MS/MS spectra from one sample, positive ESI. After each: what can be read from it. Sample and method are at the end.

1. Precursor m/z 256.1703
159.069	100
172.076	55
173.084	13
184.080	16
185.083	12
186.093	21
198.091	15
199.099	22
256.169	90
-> Composition C17H22NO+; not identified further. Class: Quinolines and derivatives. Estimated probability 1.00. It comes off at 7.0 min.
Fragment ions: m/z 172.076 C11H10NO+ loss of C6H12 | m/z 198.091 C13H12NO+ loss of C4H10 | m/z 256.169 C17H22NO+ (precursor)

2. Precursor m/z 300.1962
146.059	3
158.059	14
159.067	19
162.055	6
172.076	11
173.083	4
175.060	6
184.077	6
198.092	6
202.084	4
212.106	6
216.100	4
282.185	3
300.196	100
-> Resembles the [M+H]+ spectrum of a known compound (CCCCCC=CCc1c(C)c(O)c2ccccc2[n+]1[O-], m/z 286.1802); the precursor differs by +CH2. So [M+H]+ of C19H25NO2. Treat the relationship as a lead only. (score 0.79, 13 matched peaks). It comes off at 7.6 min.
Fragment ions: m/z 146.059 C9H8NO+ | m/z 158.059 C10H8NO+ | m/z 162.055 C9H8NO2+ | m/z 172.076 C11H10NO+ | m/z 184.077 C12H10NO+ | m/z 198.092 C13H12NO+ | m/z 212.106 C14H14NO+ loss of C5H12O | m/z 216.100 C13H14NO2+ loss of C6H12 | m/z 282.185 C19H24NO+ loss of H2O | m/z 300.196 C19H26NO2+ (precursor)

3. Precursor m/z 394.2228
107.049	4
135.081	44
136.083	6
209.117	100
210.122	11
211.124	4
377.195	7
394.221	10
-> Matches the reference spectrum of Bisphenol A bis(2,3-dihydroxypropyl) ether. Formula C21H28O6, ion [M+NH4]+, structure CC(C)(c1ccc(OCC(O)CO)cc1)c1ccc(OCC(O)CO)cc1. Compound class: Benzenoids > Benzene and substituted derivatives. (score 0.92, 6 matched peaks). It comes off at 5.7 min.
Fragment ions: m/z 107.049 C7H7O+ | m/z 135.081 C9H11O+ | m/z 209.117 C12H17O3+ from *C(C)(C)c1ccc(OCC(O)CO)cc1 | m/z 377.195 C21H29O6+ loss of NH3 | m/z 394.221 C21H32NO6+ (precursor)

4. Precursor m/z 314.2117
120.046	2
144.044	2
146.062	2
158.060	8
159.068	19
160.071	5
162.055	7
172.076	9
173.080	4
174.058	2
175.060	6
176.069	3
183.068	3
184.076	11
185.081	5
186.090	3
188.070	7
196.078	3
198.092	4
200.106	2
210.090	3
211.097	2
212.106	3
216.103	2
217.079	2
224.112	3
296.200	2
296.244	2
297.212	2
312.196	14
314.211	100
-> Precursor ion composition C20H28NO2+; no structure assigned. It comes off at 7.9 min.
Fragment ions: m/z 120.046 C7H6NO+ | m/z 144.044 C9H6NO+ | m/z 158.060 C10H8NO+ | m/z 162.055 C9H8NO2+ | m/z 172.076 C11H10NO+ | m/z 176.069 C10H10NO2+ | m/z 184.076 C12H10NO+ | m/z 186.090 C12H12NO+ | m/z 188.070 C11H10NO2+ | m/z 198.092 C13H12NO+ | m/z 200.106 C13H14NO+ | m/z 212.106 C14H14NO+ | m/z 216.103 C13H14NO2+ loss of C7H14 | m/z 296.200 C20H26NO+ loss of H2O | m/z 314.211 C20H28NO2+ (precursor)

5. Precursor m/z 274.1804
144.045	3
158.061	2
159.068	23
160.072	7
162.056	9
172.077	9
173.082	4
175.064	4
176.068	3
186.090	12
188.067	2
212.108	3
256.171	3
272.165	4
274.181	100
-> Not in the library, but it fragments like HHQ (CCCCCCCc1cc(=O)c2ccccc2[nH]1) offset by +30.0106 = +CH2O. Formula C17H23NO2, [M+H]+. The formula is firmer than the structure. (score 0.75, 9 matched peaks). It comes off at 7.1 min.
Fragment ions: m/z 144.045 C9H6NO+ | m/z 158.061 C10H8NO+ | m/z 186.090 C12H12NO+ loss of C5H12O | m/z 274.181 C17H24NO2+ (precursor)

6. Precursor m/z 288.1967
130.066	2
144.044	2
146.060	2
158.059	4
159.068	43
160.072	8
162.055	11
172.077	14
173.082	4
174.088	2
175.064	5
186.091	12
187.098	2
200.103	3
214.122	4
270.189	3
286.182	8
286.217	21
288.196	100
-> Composition C18H26NO2+; not identified further. Class: Quinolines and derivatives. Estimated probability 1.00. It comes off at 7.9 min.
Fragment ions: m/z 130.066 C9H8N+ | m/z 144.044 C9H6NO+ | m/z 146.060 C9H8NO+ | m/z 158.059 C10H8NO+ | m/z 162.055 C9H8NO2+ | m/z 172.077 C11H10NO+ | m/z 186.091 C12H12NO+ | m/z 214.122 C14H16NO+ loss of C4H10O | m/z 288.196 C18H26NO2+ (precursor)

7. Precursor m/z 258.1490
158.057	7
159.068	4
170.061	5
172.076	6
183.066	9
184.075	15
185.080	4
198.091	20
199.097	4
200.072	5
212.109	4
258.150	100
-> Best formula C16H19NO2 as [M+H]+; not identified further. It comes off at 6.5 min.
Fragment ions: m/z 170.061 C11H8NO+ loss of C5H12O | m/z 172.076 C11H10NO+ loss of C5H10O | m/z 184.075 C12H10NO+ loss of C4H10O | m/z 198.091 C13H12NO+ loss of C3H8O | m/z 200.072 C12H10NO2+ loss of C4H10 | m/z 258.150 C16H20NO2+ (precursor)

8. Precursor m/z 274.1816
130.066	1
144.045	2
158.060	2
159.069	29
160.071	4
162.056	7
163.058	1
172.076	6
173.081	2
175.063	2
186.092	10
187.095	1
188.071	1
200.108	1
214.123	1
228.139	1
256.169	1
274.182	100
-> Composition C17H24NO2+; not identified further. Class: Quinolines and derivatives. Estimated probability 1.00. It comes off at 7.2 min.
Fragment ions: m/z 144.045 C9H6NO+ | m/z 158.060 C10H8NO+ | m/z 162.056 C9H8NO2+ | m/z 172.076 C11H10NO+ | m/z 186.092 C12H12NO+ loss of C5H12O | m/z 274.182 C17H24NO2+ (precursor)

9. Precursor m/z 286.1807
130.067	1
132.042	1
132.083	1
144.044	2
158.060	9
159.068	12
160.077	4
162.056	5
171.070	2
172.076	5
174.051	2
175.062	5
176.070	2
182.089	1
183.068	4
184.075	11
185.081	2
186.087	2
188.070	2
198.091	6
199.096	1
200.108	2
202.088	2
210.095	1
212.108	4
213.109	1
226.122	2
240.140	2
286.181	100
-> C18H23NO2, [M+H]+, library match (level 2). SMILES CCCCCC=CCc1c(C)c(O)c2ccccc2[n+]1[O-]. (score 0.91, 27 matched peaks). It comes off at 7.3 min.
Fragment ions: m/z 144.044 C9H6NO+ | m/z 158.060 C10H8NO+ | m/z 162.056 C9H8NO2+ | m/z 172.076 C11H10NO+ | m/z 176.070 C10H10NO2+ from *c1c(C)c(O)c2ccccc2[n+]1[O-] | m/z 184.075 C12H10NO+ | m/z 188.070 C11H10NO2+ from *Cc1c(C)c(O)c2ccccc2[n+]1[O-] | m/z 198.091 C13H12NO+ loss of C5H12O | m/z 200.108 C13H14NO+ loss of C5H10O | m/z 202.088 C12H12NO2+ loss of C6H12 | m/z 212.108 C14H14NO+ loss of C4H10O | m/z 226.122 C15H16NO+ loss of C3H8O | m/z 240.140 C16H18NO+ loss of C2H6O | m/z 286.181 C18H24NO2+ (precursor)

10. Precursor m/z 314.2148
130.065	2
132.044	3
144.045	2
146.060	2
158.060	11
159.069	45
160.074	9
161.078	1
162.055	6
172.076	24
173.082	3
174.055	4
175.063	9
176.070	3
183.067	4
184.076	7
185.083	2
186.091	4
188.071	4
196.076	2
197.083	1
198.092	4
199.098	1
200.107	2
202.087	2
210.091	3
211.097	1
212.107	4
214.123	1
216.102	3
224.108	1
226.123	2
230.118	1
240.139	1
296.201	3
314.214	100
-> C20H28NO2+; most likely C20H27NO2 as [M+H]+. No structure assigned. Class: Quinolines and derivatives. Estimated probability 0.92. It comes off at 8.0 min.
Fragment ions: m/z 132.044 C8H6NO+ | m/z 146.060 C9H8NO+ | m/z 158.060 C10H8NO+ | m/z 162.055 C9H8NO2+ | m/z 172.076 C11H10NO+ | m/z 174.055 C10H8NO2+ | m/z 176.070 C10H10NO2+ | m/z 184.076 C12H10NO+ | m/z 186.091 C12H12NO+ | m/z 188.071 C11H10NO2+ | m/z 198.092 C13H12NO+ | m/z 202.087 C12H12NO2+ | m/z 212.107 C14H14NO+ | m/z 216.102 C13H14NO2+ loss of C7H14 | m/z 296.201 C20H26NO+ loss of H2O | m/z 314.214 C20H28NO2+ (precursor)
Structure candidates for C20H27NO2 [M+H]+, most likely first: 0.30 2-((Z)-undec-4'-enyl)-4-hydroxyquinoline N-oxide, CCCCCCC=CCCCc1cc(O)c2ccccc2[n+]1[O-] | 0.70 none of these

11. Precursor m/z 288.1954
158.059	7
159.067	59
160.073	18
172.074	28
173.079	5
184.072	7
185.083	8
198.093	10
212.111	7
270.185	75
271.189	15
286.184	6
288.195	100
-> Composition C18H26NO2+; not identified further. Class: Quinolines and derivatives. Estimated probability 1.00. It comes off at 6.5 min.
Fragment ions: m/z 158.059 C10H8NO+ | m/z 172.074 C11H10NO+ | m/z 270.185 C18H24NO+ loss of H2O | m/z 288.195 C18H26NO2+ (precursor)

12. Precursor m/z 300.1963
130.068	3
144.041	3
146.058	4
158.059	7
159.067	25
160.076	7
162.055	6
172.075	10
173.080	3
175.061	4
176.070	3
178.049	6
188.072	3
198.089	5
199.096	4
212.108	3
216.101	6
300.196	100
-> Level 3: related to the [M+H]+ ion of a known compound, CCCCCC=CCc1c(C)c(O)c2ccccc2[n+]1[O-], with +CH2 (+14.0157 Da). Formula C19H25NO2, [M+H]+. The link is tentative. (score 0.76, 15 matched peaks). It comes off at 7.6 min.
Fragment ions: m/z 146.058 C9H8NO+ | m/z 158.059 C10H8NO+ | m/z 160.076 C10H10NO+ | m/z 162.055 C9H8NO2+ | m/z 172.075 C11H10NO+ | m/z 176.070 C10H10NO2+ | m/z 188.072 C11H10NO2+ | m/z 212.108 C14H14NO+ loss of C5H12O | m/z 216.101 C13H14NO2+ loss of C6H12 | m/z 300.196 C19H26NO2+ (precursor)

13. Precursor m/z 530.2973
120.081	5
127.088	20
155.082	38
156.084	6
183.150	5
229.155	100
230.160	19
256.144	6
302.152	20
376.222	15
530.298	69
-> C27H40N5O6+; most likely C27H39N5O6 as [M+H]+. No structure assigned. Class: Polypeptides. Estimated probability 0.97. It comes off at 5.1 min.
Fragment ions: m/z 120.081 C8H10N+ | m/z 127.088 C6H11N2O+ | m/z 155.082 C7H11N2O2+ | m/z 183.150 C10H19N2O+ | m/z 229.155 C11H21N2O3+ | m/z 256.144 C15H18N3O+ | m/z 302.152 C16H20N3O3+ | m/z 530.298 C27H40N5O6+ (precursor)
Structure candidates for C27H39N5O6 [M+H]+, most likely first: 0.49 CCC(C)C(NC(=O)C1CCCN1C(=O)C(Cc1ccccc1)NC(=O)C1CCCN1C(=O)CN)C(=O)O | 0.21 CC(C)CC(NC(=O)C1CCCN1C(=O)C(Cc1ccccc1)NC(=O)C1CCCN1C(=O)CN)C(=O)O | 0.30 none of these

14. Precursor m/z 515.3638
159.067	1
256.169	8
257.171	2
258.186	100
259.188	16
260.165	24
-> Composition C34H47N2O2+; not identified further. Estimated probability 0.98. It comes off at 7.2 min.
Fragment ions: m/z 256.169 C17H22NO+ | m/z 258.186 C17H24NO+ | m/z 260.165 C16H22NO2+

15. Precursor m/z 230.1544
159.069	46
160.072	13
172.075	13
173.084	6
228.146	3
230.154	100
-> C15H20NO+; most likely C15H19NO as [M+H]+. No structure assigned. Class: Quinolines and derivatives. Estimated probability 0.99. It comes off at 6.2 min.
Fragment ions: m/z 172.075 C11H10NO+ loss of C4H10 | m/z 230.154 C15H20NO+ (precursor)
Structure candidates for C15H19NO [M+H]+, most likely first: 0.19 2-hexyl-1H-quinolin-4-one, CCCCCCc1cc(=O)c2ccccc2[nH]1 (in silico) | 0.07 2-(2,3-dimethylbutyl)quinoline-4-one, CC(C)C(C)Cc1cc(=O)c2ccccc2[nH]1 | 0.74 none of these

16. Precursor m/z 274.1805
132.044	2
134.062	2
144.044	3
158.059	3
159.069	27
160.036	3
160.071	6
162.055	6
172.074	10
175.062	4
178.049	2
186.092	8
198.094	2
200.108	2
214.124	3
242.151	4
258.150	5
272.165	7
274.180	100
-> C17H24NO2+; most likely C17H23NO2 as [M+H]+. No structure assigned. Class: Quinolines and derivatives. Estimated probability 0.94. It comes off at 7.1 min.
Fragment ions: m/z 132.044 C8H6NO+ | m/z 144.044 C9H6NO+ | m/z 158.059 C10H8NO+ | m/z 162.055 C9H8NO2+ | m/z 172.074 C11H10NO+ | m/z 186.092 C12H12NO+ loss of C5H12O | m/z 200.108 C13H14NO+ loss of C4H10O | m/z 214.124 C14H16NO+ loss of C3H8O | m/z 258.150 C16H20NO2+ loss of CH4 | m/z 274.180 C17H24NO2+ (precursor)
Structure candidates for C17H23NO2 [M+H]+, most likely first: 0.48 2-n-octyl-4-hydroxyquinoline N-oxide, CCCCCCCCc1cc(O)c2ccccc2[n+]1[O-] | 0.05 2-heptyl-1-methoxy-4(1H)-quinolinone, CCCCCCCc1cc(=O)c2ccccc2n1OC | 0.47 none of these

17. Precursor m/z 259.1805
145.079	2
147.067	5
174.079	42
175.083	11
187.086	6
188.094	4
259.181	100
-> C16H23N2O+; most likely C16H22N2O as [M+H]+. No structure assigned. Class: Quinolines and derivatives. Estimated probability 0.98. It comes off at 5.7 min.
Fragment ions: m/z 187.086 C11H11N2O+ loss of C5H12 | m/z 259.181 C16H23N2O+ (precursor)
Structure candidates for C16H22N2O [M+H]+, most likely first: 0.12 3-amino-2-heptyl-1H-quinolin-4-one, CCCCCCCc1[nH]c2ccccc2c(=O)c1N | 0.88 none of these

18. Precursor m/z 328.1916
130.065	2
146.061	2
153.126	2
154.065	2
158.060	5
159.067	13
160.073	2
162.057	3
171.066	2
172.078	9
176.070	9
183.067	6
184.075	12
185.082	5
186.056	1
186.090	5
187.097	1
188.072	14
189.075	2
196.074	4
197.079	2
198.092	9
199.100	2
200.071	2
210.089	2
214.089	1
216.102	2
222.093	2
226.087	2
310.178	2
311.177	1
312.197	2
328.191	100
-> The ion is best explained as C20H26NO3+. It comes off at 6.8 min.
Fragment ions: m/z 130.065 C9H8N+ | m/z 146.061 C9H8NO+ | m/z 153.126 C10H17O+ | m/z 154.065 C11H8N+ | m/z 158.060 C10H8NO+ | m/z 176.070 C10H10NO2+ | m/z 184.075 C12H10NO+ | m/z 186.056 C11H8NO2+ | m/z 186.090 C12H12NO+ | m/z 188.072 C11H10NO2+ | m/z 196.074 C13H10NO+ | m/z 198.092 C13H12NO+ | m/z 200.071 C12H10NO2+ | m/z 210.089 C14H12NO+ | m/z 216.102 C13H14NO2+ | m/z 226.087 C14H12NO2+ | m/z 310.178 C20H24NO2+ loss of H2O | m/z 328.191 C20H26NO3+ (precursor)

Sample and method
Source: Pseudomonas aeruginosa
Acquired on: maXis
Study design: Microbial isolates from cystic fibrosis lungs (Pseudomonas, Stenotrophomonas, Achromobacter) were profiled by LC-MS. Runs include cultures on different media, with no defined treatment comparison.
Sample metadata: medium: LB; material: bacterial culture; health: cystic fibrosis lung isolate; strain: PAO1
Title: MicrobialIsolates CFlungs
Repository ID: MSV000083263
